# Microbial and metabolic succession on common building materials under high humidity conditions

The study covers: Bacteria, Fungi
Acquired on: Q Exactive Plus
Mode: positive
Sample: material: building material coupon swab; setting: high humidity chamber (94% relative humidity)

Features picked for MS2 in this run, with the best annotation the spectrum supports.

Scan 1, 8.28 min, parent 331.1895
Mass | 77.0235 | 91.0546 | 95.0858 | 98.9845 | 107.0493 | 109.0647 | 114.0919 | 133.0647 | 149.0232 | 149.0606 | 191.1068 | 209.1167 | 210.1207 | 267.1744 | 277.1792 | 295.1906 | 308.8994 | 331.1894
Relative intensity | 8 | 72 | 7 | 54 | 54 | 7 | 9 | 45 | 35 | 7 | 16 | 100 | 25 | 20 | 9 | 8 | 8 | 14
Ion formula C20H27O4+; adduct and structure open. (p = 1.00).
Fragment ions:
331.1894: C20H27O4+ (precursor)
277.1792: C17H25O3+ (loss of C3H2O)
267.1744: C19H23O+ (loss of CH2O2 + H2O)
209.1167: C12H17O3+
191.1068: C12H15O2+
149.0232: C8H5O3+
133.0647: C9H9O+
109.0647: C7H9O+
107.0493: C7H7O+
95.0858: C7H11+
91.0546: C7H7+
77.0235: C2H5O3+

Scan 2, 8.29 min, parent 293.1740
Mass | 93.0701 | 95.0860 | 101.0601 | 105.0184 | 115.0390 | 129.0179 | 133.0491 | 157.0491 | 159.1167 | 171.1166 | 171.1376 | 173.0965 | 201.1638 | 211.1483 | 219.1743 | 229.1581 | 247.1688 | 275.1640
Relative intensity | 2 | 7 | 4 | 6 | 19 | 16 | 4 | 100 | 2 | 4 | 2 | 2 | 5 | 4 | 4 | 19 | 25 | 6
Ion formula C17H25O4+; adduct and structure open. (p = 0.94).
Fragment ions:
275.1640: C17H23O3+ (loss of H2O)
247.1688: C16H23O2+ (loss of CH2O2)
229.1581: C16H21O+ (loss of CH2O2 + H2O)
211.1483: C16H19+ (loss of CH6O4)
201.1638: C15H21+ (loss of C2H4O4)
157.0491: C7H9O4+
129.0179: C5H5O4+
115.0390: C5H7O3+
105.0184: C3H5O4+
95.0860: C7H11+

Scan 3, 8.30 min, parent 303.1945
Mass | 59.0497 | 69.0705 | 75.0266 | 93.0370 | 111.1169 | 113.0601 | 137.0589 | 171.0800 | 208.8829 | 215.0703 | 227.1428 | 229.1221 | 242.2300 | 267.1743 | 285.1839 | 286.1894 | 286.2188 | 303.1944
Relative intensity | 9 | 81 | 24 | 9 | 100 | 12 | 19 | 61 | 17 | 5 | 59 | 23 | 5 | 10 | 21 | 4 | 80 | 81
C19H27O3+; most likely C19H26O3 as [M+H]+. No structure assigned. (p = 0.94).
Fragment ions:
303.1944: C19H27O3+ (precursor)
285.1839: C19H25O2+ (loss of H2O)
267.1743: C19H23O+ (loss of 2 H2O)
229.1221: C15H17O2+ (loss of C4H10O)
227.1428: C16H19O+ (loss of C3H8O2)
171.0800: C12H11O+
137.0589: C8H9O2+
113.0601: C6H9O2+
111.1169: C8H15+
69.0705: C5H9+
59.0497: C3H7O+

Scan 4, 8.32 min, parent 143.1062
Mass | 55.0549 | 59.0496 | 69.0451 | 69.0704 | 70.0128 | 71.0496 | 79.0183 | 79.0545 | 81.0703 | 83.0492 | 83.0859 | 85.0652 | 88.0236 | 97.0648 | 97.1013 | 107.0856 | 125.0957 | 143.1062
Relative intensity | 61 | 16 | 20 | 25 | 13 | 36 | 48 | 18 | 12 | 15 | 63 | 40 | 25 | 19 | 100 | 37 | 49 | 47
C8H15O2+; most likely C8H14O2 as [M+H]+. No structure assigned. (p = 0.95).
Structure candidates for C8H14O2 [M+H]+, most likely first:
15% CCCC1CCCC(=O)O1
7% Cyclohexyl acetate, CC(=O)OC1CCCCC1
3% hex-2-enyl acetate, CCCC=CCOC(C)=O
75% not listed
Fragment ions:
143.1062: C8H15O2+ (precursor)
125.0957: C8H13O+ (loss of H2O)
107.0856: C8H11+ (loss of 2 H2O)
97.1013: C7H13+ (loss of CH2O2)
97.0648: C6H9O+ (loss of C2H6O)
85.0652: C5H9O+ (loss of C3H6O)
83.0859: C6H11+ (loss of C2H4O2)
83.0492: C5H7O+ (loss of C3H8O)
81.0703: C6H9+ (loss of C2H6O2)
79.0545: C6H7+ (loss of C2H8O2)
71.0496: C4H7O+ (loss of C4H8O)
69.0704: C5H9+ (loss of C3H6O2)
59.0496: C3H7O+ (loss of C5H8O)
55.0549: C4H7+ (loss of C4H8O2)

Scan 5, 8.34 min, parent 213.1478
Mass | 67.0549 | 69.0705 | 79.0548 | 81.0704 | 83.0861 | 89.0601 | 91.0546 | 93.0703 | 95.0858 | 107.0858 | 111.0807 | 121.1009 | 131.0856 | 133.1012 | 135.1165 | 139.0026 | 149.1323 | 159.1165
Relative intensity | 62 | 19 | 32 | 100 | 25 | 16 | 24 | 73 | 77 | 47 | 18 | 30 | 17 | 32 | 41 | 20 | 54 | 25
Ion formula C12H21O3+; adduct and structure open. (p = 1.00).
Fragment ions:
159.1165: C12H15+ (loss of 3 H2O)
149.1323: C11H17+ (loss of CH2O2 + H2O)
135.1165: C10H15+ (loss of C2H6O3)
133.1012: C10H13+ (loss of C2H8O3)
131.0856: C10H11+ (loss of C2H10O3)
121.1009: C9H13+ (loss of C3H8O3)
111.0807: C7H11O+
107.0858: C8H11+
95.0858: C7H11+
93.0703: C7H9+
91.0546: C7H7+
83.0861: C6H11+
81.0704: C6H9+
79.0548: C6H7+
69.0705: C5H9+
67.0549: C5H7+

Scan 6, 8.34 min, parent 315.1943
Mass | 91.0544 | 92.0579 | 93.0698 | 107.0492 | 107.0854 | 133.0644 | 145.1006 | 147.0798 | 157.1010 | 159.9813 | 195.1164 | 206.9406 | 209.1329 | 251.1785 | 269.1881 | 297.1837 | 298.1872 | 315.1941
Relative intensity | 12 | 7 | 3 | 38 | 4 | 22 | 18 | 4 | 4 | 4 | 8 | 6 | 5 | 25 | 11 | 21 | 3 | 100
Ion formula C20H27O3+; adduct and structure open. (p = 1.00).
Fragment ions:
315.1941: C20H27O3+ (precursor)
297.1837: C20H25O2+ (loss of H2O)
251.1785: C19H23+ (loss of CH2O2 + H2O)
209.1329: C16H17+
195.1164: C15H15+
157.1010: C12H13+
147.0798: C10H11O+
145.1006: C11H13+
133.0644: C9H9O+
107.0854: C8H11+
107.0492: C7H7O+
93.0698: C7H9+
91.0544: C7H7+

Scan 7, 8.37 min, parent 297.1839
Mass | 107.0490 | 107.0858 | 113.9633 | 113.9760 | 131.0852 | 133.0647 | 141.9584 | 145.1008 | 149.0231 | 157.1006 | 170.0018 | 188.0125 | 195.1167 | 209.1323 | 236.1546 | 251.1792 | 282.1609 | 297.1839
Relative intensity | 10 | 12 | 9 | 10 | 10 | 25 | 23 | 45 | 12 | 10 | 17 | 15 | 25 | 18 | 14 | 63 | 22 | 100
Ion formula C20H25O2+; adduct and structure open. Likely class: Prenol lipids. (p = 1.00).
Fragment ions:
297.1839: C20H25O2+ (precursor)
282.1609: C19H22O2+•
251.1792: C19H23+ (loss of CH2O2)
236.1546: C18H20+•
209.1323: C16H17+ (loss of C4H8O2)
195.1167: C15H15+
157.1006: C12H13+
145.1008: C11H13+
133.0647: C9H9O+
131.0852: C10H11+
107.0858: C8H11+
107.0490: C7H7O+

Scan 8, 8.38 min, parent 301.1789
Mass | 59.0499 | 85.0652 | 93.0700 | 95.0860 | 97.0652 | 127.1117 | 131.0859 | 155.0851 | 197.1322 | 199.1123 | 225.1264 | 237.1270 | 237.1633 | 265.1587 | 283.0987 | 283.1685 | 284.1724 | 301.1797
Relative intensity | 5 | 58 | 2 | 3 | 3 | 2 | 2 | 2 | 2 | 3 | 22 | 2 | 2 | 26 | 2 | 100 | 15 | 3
Ion formula C19H25O3+; adduct and structure open. (p = 1.00).
Fragment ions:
301.1797: C19H25O3+ (precursor)
283.1685: C19H23O2+ (loss of H2O)
265.1587: C19H21O+ (loss of 2 H2O)
225.1264: C16H17O+ (loss of C3H8O2)
85.0652: C5H9O+
59.0499: C3H7O+
